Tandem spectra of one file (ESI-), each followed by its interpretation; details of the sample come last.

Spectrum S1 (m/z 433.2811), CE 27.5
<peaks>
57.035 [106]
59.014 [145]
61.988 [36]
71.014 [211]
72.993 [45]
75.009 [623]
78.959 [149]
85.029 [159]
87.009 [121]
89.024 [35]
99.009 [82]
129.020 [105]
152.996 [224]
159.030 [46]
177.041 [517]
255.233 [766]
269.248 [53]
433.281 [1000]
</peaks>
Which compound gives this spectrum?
Composition C22H41O8-; not identified further. (p = 1.00).

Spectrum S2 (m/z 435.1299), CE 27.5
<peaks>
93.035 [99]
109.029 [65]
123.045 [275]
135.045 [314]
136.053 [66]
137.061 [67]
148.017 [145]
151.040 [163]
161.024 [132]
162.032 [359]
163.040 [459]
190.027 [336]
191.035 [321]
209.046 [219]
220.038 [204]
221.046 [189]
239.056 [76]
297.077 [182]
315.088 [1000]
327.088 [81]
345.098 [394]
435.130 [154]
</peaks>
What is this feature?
Neutral formula C21H24O10 ([M-H]-); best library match Coatlin A, SMILES c1(CC(O)C(=O)c2ccc(O)c(C3OC(CO)C(O)C(O)C3O)c2O)ccc(O)cc1. Ambiguous: O=C(Cc1ccc(O)cc1)C(O)c1ccc(O)c(C2OC(CO)C(O)C(O)C2O)c1O fits too. (Phenylpropanoids and polyketides > Linear 1,3-diarylpropanoids).

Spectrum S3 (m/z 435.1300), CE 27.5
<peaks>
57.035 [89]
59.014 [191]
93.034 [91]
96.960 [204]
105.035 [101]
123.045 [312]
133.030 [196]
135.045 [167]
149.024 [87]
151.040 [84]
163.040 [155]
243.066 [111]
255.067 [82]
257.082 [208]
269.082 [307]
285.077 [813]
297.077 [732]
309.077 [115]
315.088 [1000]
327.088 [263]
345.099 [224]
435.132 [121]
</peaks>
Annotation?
Composition C21H23O10-; not identified further. (p = 1.00).

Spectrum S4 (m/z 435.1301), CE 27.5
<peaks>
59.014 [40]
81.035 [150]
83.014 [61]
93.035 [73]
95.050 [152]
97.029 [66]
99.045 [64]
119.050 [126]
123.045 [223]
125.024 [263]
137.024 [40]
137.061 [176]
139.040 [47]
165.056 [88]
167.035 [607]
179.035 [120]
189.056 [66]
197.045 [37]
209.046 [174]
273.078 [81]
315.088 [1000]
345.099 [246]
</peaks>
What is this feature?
Level 2: Nothofagin | C21H24O10 | [M-H]- | O=C(CCc1ccc(O)cc1)c1c(O)cc(O)c(C2OC(CO)C(O)C(O)C2O)c1O. Class: Phenylpropanoids and polyketides > Linear 1,3-diarylpropanoids.

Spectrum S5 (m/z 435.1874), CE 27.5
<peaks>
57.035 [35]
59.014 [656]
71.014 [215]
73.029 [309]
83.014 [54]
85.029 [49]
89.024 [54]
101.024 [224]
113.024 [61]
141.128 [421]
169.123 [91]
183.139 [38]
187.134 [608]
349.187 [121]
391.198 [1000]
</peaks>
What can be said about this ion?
Composition C19H31O11-; not identified further. (p = 0.99).

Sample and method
Species named by the depositors: Glycine max
Instrument: Q Exactive
Study: Reference metabolome of Glycine max, several tissues, redundant spectra removed
